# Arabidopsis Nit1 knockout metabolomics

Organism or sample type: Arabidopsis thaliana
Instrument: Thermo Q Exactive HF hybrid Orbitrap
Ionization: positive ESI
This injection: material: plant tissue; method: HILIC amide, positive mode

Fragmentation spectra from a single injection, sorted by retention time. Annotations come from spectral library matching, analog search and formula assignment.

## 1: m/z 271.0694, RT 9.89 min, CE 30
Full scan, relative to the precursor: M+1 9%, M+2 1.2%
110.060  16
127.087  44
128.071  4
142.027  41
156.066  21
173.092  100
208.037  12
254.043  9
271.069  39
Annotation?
C7H16N2O7P+; most likely C7H15N2O7P as [M+H]+. No structure assigned. Class: Carboxylic acids and derivatives.
Structure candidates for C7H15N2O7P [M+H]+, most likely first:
18% NC(CCC(=O)NCCOP(=O)(O)O)C(=O)O (in silico)
4% NC(=O)CCC(NCCOP(=O)(O)O)C(=O)O (in silico)
78% other
Peaks:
110.060 C6H8NO+
127.087 C6H11N2O+
128.071 C6H10NO2+
142.027 C2H9NO4P+
173.092 C7H13N2O3+ (loss of H3PO4)
208.037 C6H11NO5P+ (loss of CH5NO2)
254.043 C7H13NO7P+ (loss of NH3)
271.069 precursor

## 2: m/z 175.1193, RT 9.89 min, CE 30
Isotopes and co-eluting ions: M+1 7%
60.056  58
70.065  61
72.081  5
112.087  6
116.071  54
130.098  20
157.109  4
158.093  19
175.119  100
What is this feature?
Level 2: Arginine | C6H14N4O2 | [M+H]+ | C(CN=C(N)N)CC(N)C(=O)O.
Peaks:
70.065 C4H8N+
72.081 C4H10N+
112.087 C5H10N3+ (loss of CH5NO2)
116.071 C5H10NO2+ from *CCCC(N)C(=O)O
130.098 C5H12N3O+ (loss of CH3NO)
157.109 C6H13N4O+ (loss of H2O)
158.093 C6H12N3O2+ (loss of NH3)
175.119 precursor

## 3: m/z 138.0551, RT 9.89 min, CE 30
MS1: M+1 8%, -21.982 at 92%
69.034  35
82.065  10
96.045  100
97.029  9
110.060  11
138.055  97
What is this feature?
The ion is C7H8NO2+. May be an in-source fragment.
Peaks:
69.034 C4H5O+ (loss of C3H3NO)
82.065 C5H8N+ (loss of C2O2)
96.045 C5H6NO+ (loss of C2H2O)
97.029 C5H5O2+ (loss of C2H3N)
110.060 C6H8NO+ (loss of CO)
138.055 precursor

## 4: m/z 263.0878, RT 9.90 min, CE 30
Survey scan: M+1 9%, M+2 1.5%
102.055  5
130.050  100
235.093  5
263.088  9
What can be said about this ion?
C9H15N2O7+; most likely C9H14N2O7 as [M+H]+. No structure assigned.
Structure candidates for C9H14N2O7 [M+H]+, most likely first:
21% O=CN(CCN(CC(=O)O)CC(=O)O)CC(=O)O (in silico)
79% other
Peaks:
102.055 C4H8NO2+
130.050 C5H8NO3+
235.093 C8H15N2O6+ (loss of CO)
263.088 precursor

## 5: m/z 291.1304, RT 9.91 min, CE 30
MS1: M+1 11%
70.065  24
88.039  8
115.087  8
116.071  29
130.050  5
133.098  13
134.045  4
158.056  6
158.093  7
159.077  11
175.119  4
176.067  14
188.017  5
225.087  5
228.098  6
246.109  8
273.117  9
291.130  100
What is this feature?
[M+H]+ of C10H18N4O6: Argininosuccinic acid, N=C(NCCCC(N)C(=O)O)NC(CC(=O)O)C(=O)O. Class: Carboxylic acids and derivatives.
Structure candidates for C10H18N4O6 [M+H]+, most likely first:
98% Argininosuccinic acid, N=C(NCCCC(N)C(=O)O)NC(CC(=O)O)C(=O)O
2% other
Peaks:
70.065 C4H8N+
88.039 C3H6NO2+
115.087 C5H11N2O+
116.071 C5H10NO2+ from *CCCC(N)C(=O)O
130.050 C5H8NO3+
133.098 C5H13N2O2+ from *NCCCC(N)C(=O)O
134.045 C4H8NO4+ from *NC(CC(=O)O)C(=O)O
158.056 C5H8N3O3+
158.093 C6H12N3O2+ from *C(=N)NCCCC(N)C(=O)O
159.077 C6H11N2O3+
175.119 C6H15N4O2+ from *NC(=N)NCCCC(N)C(=O)O
176.067 C5H10N3O4+ from *NC(=N)NC(CC(=O)O)C(=O)O
188.017 C4H4N4O5+•
228.098 C9H14N3O4+ (loss of CH5NO2)
246.109 C9H16N3O5+ (loss of CH3NO)
291.130 precursor

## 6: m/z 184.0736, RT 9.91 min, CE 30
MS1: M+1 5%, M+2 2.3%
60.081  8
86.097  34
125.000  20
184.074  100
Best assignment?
The ion is C5H15NO4P+.
Peaks:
60.081 C3H10N+
86.097 C5H12N+ (loss of H3PO4)
125.000 C2H6O4P+ (loss of C3H9N)
184.074 precursor

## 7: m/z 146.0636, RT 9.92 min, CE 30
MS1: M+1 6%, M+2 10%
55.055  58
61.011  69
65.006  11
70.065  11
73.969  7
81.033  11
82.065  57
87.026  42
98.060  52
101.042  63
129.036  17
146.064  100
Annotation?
The ion is C6H12NOS+.
Peaks:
55.055 C4H7+ (loss of C2H5NOS)
61.011 C2H5S+ (loss of C4H7NO)
65.006 CH5OS+ (loss of C5H7N)
70.065 C4H8N+ (loss of C2H4OS)
73.969 CNOS+ (loss of C5H12)
81.033 C5H5O+ (loss of CH7NS)
82.065 C5H8N+ (loss of CH4OS)
87.026 C4H7S+ (loss of C2H5NO)
98.060 C5H8NO+ (loss of CH4S)
101.042 C5H9S+ (loss of CH3NO)
129.036 C6H9OS+ (loss of NH3)
146.064 precursor

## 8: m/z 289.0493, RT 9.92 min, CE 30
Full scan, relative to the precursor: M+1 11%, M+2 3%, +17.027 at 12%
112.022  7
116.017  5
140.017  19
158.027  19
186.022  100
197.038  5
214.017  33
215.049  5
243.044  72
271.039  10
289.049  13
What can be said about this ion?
C10H13N2O6S+; most likely C10H12N2O6S as [M+H]+. No structure assigned. Class: Carboxylic acids and derivatives.
Peaks:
112.022 C5H6NS+
116.017 C4H6NOS+
140.017 C6H6NOS+
158.027 C6H8NO2S+
186.022 C7H8NO3S+
197.038 C8H9N2O2S+ (loss of C2H4O4)
214.017 C8H8NO4S+ (loss of C2H5NO2)
215.049 C8H11N2O3S+ (loss of C2H2O3)
243.044 C9H11N2O4S+ (loss of CH2O2)
271.039 C10H11N2O5S+ (loss of H2O)
289.049 precursor

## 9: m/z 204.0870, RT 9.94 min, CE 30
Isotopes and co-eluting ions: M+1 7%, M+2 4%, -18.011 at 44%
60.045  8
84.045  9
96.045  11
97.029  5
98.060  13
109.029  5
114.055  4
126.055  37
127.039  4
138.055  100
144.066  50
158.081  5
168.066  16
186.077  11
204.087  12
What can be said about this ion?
N-acetylglucosamine, C8H15NO6, [M+H-H2O]+, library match (level 2). SMILES CC(O)=NC1C(O)OC(CO)C(O)C1O The isomer N-Acetyl-D-Mannosamine (CC(O)=NC(C=O)C(O)C(O)C(O)CO) fits about as well.
Peaks:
60.045 C2H6NO+
84.045 C4H6NO+
96.045 C5H6NO+
97.029 C5H5O2+
98.060 C5H8NO+
109.029 C6H5O2+ (loss of C2H9NO3)
126.055 C6H8NO2+ (loss of C2H6O3)
127.039 C6H7O3+ (loss of C2H7NO2)
138.055 C7H8NO2+ (loss of CH6O3)
144.066 C6H10NO3+ (loss of C2H4O2)
168.066 C8H10NO3+ (loss of 2 H2O)
186.077 C8H12NO4+ (loss of H2O)
204.087 precursor

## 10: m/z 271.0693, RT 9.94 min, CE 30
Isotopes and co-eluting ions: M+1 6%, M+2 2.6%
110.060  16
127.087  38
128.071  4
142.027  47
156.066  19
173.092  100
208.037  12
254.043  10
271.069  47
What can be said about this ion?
C7H16N2O7P+; most likely C7H15N2O7P as [M+H]+. No structure assigned.
Structure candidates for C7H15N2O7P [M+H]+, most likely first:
18% NC(CCC(=O)NCCOP(=O)(O)O)C(=O)O (in silico)
4% NC(=O)CCC(NCCOP(=O)(O)O)C(=O)O (in silico)
78% other
Peaks:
110.060 C6H8NO+
127.087 C6H11N2O+
128.071 C6H10NO2+
142.027 C2H9NO4P+
173.092 C7H13N2O3+ (loss of H3PO4)
208.037 C6H11NO5P+ (loss of CH5NO2)
254.043 C7H13NO7P+ (loss of NH3)
271.069 precursor

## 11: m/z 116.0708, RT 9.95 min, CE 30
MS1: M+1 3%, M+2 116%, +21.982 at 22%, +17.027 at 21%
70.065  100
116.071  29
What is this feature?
The ion is C5H10NO2+. May be an in-source fragment.
Peaks:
70.065 C4H8N+ (loss of CH2O2)
116.071 precursor

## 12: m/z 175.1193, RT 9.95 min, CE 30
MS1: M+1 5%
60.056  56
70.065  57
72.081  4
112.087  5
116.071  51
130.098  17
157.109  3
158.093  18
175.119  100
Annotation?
Putatively Arginine (C6H14N4O2, [M+H]+): NC(N)=NCCCC(N)C(=O)O Regioisomers cannot be ruled out by MS2.
Peaks:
70.065 C4H8N+
72.081 C4H10N+
112.087 C5H10N3+ (loss of CH5NO2)
116.071 C5H10NO2+ from *CCCC(N)C(=O)O
130.098 C5H12N3O+ (loss of CH3NO)
157.109 C6H13N4O+ (loss of H2O)
158.093 C6H12N3O2+ (loss of NH3)
175.119 precursor

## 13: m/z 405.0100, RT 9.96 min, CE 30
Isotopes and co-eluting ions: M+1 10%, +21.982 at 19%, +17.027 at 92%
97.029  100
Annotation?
[M+H]+ of Uridine 5'-diphosphate (C9H14N2O12P2); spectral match. O=c1ccn(C2OC(COP(=O)(O)OP(=O)(O)O)C(O)C2O)c(=O)[nH]1.
Peaks:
97.029 C5H5O2+

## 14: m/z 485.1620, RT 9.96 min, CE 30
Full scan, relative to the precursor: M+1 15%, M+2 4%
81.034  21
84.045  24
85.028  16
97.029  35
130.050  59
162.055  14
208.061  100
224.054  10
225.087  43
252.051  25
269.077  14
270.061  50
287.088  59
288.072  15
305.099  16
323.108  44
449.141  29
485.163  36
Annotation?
C17H29N2O14+; most likely C17H28N2O14 as [M+H]+. No structure assigned.
Peaks:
81.034 C5H5O+
84.045 C4H6NO+
85.028 C4H5O2+
97.029 C5H5O2+
130.050 C5H8NO3+
162.055 C9H8NO2+
208.061 C10H10NO4+
225.087 C10H13N2O4+
252.051 C11H10NO6+
287.088 C11H15N2O7+
288.072 C11H14NO8+
305.099 C11H17N2O8+
323.108 C11H19N2O9+
449.141 C17H25N2O12+ (loss of 2 H2O)
485.163 precursor

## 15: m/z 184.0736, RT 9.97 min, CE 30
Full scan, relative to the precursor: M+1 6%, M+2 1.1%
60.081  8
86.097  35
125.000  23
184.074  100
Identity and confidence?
The ion is C5H15NO4P+.
Peaks:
60.081 C3H10N+
86.097 C5H12N+ (loss of H3PO4)
125.000 C2H6O4P+ (loss of C3H9N)
184.074 precursor

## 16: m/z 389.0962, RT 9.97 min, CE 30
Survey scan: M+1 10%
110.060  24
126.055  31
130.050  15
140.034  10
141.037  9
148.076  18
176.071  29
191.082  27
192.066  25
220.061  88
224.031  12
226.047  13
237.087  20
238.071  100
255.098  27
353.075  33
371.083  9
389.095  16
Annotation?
C11H22N2O11P+; most likely C11H21N2O11P as [M+H]+. No structure assigned.
Structure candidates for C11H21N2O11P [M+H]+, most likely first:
11% NC(=O)CCC(NCC(=O)C(O)C(O)C(O)COP(=O)(O)O)C(=O)O (in silico)
4% NC(=O)CCC(N)C(=O)OCC(=O)C(O)C(O)C(O)COP(=O)(O)O
85% other
Peaks:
110.060 C6H8NO+
126.055 C6H8NO2+
130.050 C5H8NO3+
140.034 C6H6NO3+
148.076 C9H10NO+
176.071 C10H10NO2+
191.082 C10H11N2O2+
192.066 C10H10NO3+
224.031 C6H11NO6P+
226.047 C6H13NO6P+
353.075 C11H18N2O9P+ (loss of 2 H2O)
389.095 precursor

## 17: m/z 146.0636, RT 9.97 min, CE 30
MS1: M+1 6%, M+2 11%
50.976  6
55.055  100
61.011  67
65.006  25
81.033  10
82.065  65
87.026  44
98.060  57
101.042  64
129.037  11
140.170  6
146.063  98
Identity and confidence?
The ion is C6H12NOS+.
Peaks:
55.055 C4H7+ (loss of C2H5NOS)
61.011 C2H5S+ (loss of C4H7NO)
65.006 CH5OS+ (loss of C5H7N)
81.033 C5H5O+ (loss of CH7NS)
82.065 C5H8N+ (loss of CH4OS)
87.026 C4H7S+ (loss of C2H5NO)
98.060 C5H8NO+ (loss of CH4S)
101.042 C5H9S+ (loss of CH3NO)
129.037 C6H9OS+ (loss of NH3)
146.063 precursor

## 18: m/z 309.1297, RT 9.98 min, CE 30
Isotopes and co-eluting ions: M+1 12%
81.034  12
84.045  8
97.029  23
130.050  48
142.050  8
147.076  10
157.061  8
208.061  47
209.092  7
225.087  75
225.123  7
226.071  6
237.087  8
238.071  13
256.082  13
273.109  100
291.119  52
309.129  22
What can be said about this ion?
C11H21N2O8+; most likely C11H20N2O8 as [M+H]+. No structure assigned.
Structure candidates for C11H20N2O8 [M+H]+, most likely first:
45% NC(=O)CCC(NCC(=O)C(O)C(O)C(O)CO)C(=O)O
3% NC(=O)CCC(NC(C=O)C(O)C(O)C(O)CO)C(=O)O (in silico)
52% other
Peaks:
81.034 C5H5O+
84.045 C4H6NO+
97.029 C5H5O2+
130.050 C5H8NO3+
142.050 C6H8NO3+
147.076 C5H11N2O3+
157.061 C6H9N2O3+
208.061 C10H10NO4+
209.092 C10H13N2O3+
225.087 C10H13N2O4+ (loss of CH8O4)
226.071 C10H12NO5+ (loss of CH9NO3)
237.087 C11H13N2O4+ (loss of H8O4)
238.071 C11H12NO5+ (loss of H9NO3)
256.082 C11H14NO6+ (loss of 2 H2O + NH3)
273.109 C11H17N2O6+ (loss of 2 H2O)
291.119 C11H19N2O7+ (loss of H2O)
309.129 precursor

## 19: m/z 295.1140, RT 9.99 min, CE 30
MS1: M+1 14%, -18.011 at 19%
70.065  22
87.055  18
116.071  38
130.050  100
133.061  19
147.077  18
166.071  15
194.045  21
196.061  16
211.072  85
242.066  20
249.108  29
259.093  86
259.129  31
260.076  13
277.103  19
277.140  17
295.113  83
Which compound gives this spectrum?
The ion is C10H19N2O8+.
Peaks:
70.065 C4H8N+
87.055 C3H7N2O+
116.071 C5H10NO2+
130.050 C5H8NO3+
133.061 C4H9N2O3+
147.077 C5H11N2O3+
166.071 C5H12NO5+
194.045 C9H8NO4+
196.061 C9H10NO4+ (loss of CH9NO4)
211.072 C9H11N2O4+ (loss of CH8O4)
242.066 C10H12NO6+ (loss of 2 H2O + NH3)
249.108 C9H17N2O6+ (loss of CH2O2)
259.093 C10H15N2O6+ (loss of 2 H2O)
260.076 C10H14NO7+ (loss of H2O + NH3)
277.103 C10H17N2O7+ (loss of H2O)
295.113 precursor

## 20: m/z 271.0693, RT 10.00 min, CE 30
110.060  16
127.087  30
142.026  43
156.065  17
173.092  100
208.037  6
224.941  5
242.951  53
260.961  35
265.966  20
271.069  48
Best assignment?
C7H16N2O7P+; most likely C7H15N2O7P as [M+H]+. No structure assigned. Class: Carboxylic acids and derivatives.
Structure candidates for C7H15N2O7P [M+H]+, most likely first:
17% NC(CCC(=O)NCCOP(=O)(O)O)C(=O)O (in silico)
83% other
Peaks:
110.060 C6H8NO+
127.087 C6H11N2O+
142.026 C2H9NO4P+
173.092 C7H13N2O3+ (loss of H3PO4)
208.037 C6H11NO5P+ (loss of CH5NO2)
271.069 precursor

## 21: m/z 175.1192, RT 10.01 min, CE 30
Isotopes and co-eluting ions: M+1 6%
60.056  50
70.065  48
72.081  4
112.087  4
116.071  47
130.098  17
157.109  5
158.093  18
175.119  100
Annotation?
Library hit: Arginine; C6H14N4O2; [M+H]+; NC(N)=NCCCC(N)C(=O)O.
Peaks:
70.065 C4H8N+
72.081 C4H10N+
112.087 C5H10N3+ (loss of CH5NO2)
116.071 C5H10NO2+ from *CCCC(N)C(=O)O
130.098 C5H12N3O+ (loss of CH3NO)
157.109 C6H13N4O+ (loss of H2O)
158.093 C6H12N3O2+ (loss of NH3)
175.119 precursor

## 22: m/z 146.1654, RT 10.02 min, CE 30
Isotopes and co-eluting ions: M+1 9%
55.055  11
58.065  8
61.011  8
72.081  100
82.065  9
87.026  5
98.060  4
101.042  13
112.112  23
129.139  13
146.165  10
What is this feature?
Putatively spermidine (C7H19N3, [M+H]+): NCCCCNCCCN.
Peaks:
55.055 C4H7+ (loss of C3H13N3)
58.065 C3H8N+ (loss of C4H12N2)
72.081 C4H10N+ from *CCCCN
129.139 C7H17N2+ (loss of NH3)
146.165 precursor

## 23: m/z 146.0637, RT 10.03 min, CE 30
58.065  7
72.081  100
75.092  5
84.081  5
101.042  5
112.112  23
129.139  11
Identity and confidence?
C6H12NOS+; most likely C6H11NOS as [M+H]+. No structure assigned.
Structure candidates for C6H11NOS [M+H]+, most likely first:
12% 2-propan-2-yl-1,3-thiazolidin-4-one, CC(C)C1NC(=O)CS1
5% 6,6-dimethylthiomorpholin-3-one, CC1(C)CNC(=O)CS1
4% 2-propyl-1,3-thiazolidin-4-one, CCCC1NC(=O)CS1
79% other
Peaks:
58.065 C3H8N+ (loss of C3H4OS)
72.081 C4H10N+ (loss of C2H2OS)
84.081 C5H10N+ (loss of CH2OS)
101.042 C5H9S+ (loss of CH3NO)

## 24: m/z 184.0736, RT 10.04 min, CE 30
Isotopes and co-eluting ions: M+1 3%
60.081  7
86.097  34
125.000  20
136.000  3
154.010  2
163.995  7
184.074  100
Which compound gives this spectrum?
The ion is C5H15NO4P+.
Peaks:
60.081 C3H10N+
86.097 C5H12N+ (loss of H3PO4)
125.000 C2H6O4P+ (loss of C3H9N)
184.074 precursor

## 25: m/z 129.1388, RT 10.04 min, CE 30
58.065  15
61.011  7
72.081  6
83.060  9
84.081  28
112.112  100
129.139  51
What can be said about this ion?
C7H17N2+; most likely C7H16N2 as [M+H]+. No structure assigned. Class: Organonitrogen compounds.
Structure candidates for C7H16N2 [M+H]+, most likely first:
23% 3-pyrrolidin-1-ylpropan-1-amine, NCCCN1CCCC1
77% other
Peaks:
58.065 C3H8N+ (loss of C4H9N)
72.081 C4H10N+ (loss of C3H7N)
84.081 C5H10N+ (loss of C2H7N)
112.112 C7H14N+ (loss of NH3)
129.139 precursor

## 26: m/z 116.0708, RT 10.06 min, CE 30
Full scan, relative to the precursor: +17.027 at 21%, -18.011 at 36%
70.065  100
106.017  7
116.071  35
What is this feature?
The ion is C5H10NO2+. May be an in-source fragment.
Peaks:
70.065 C4H8N+ (loss of CH2O2)
116.071 precursor

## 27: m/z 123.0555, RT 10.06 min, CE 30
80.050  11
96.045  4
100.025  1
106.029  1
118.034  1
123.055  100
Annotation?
[M+H]+ of C6H6N2O: Nicotinamide, NC(=O)c1cccnc1.
Structure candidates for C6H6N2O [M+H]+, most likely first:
91% Nicotinamide, NC(=O)c1cccnc1
9% other
Peaks:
80.050 C5H6N+ (loss of HNCO)
96.045 C5H6NO+ (loss of HCN)
106.029 C6H4NO+ (loss of NH3)
123.055 precursor

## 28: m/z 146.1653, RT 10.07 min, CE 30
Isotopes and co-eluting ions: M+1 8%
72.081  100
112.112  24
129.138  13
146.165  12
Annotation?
Level 2: spermidine | C7H19N3 | [M+H]+ | NCCCCNCCCN.
Peaks:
72.081 C4H10N+ from *CCCCN
129.138 C7H17N2+ (loss of NH3)
146.165 precursor

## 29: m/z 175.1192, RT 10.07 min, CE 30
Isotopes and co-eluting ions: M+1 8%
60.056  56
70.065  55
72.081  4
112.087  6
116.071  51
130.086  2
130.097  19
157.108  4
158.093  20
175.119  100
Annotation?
Neutral formula C6H14N4O2 ([M+H]+); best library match Arginine, SMILES NC(N)=NCCCC(N)C(=O)O.
Peaks:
70.065 C4H8N+
72.081 C4H10N+
112.087 C5H10N3+ (loss of CH5NO2)
116.071 C5H10NO2+ from *CCCC(N)C(=O)O
130.097 C5H12N3O+ (loss of CH3NO)
157.108 C6H13N4O+ (loss of H2O)
158.093 C6H12N3O2+ (loss of NH3)
175.119 precursor
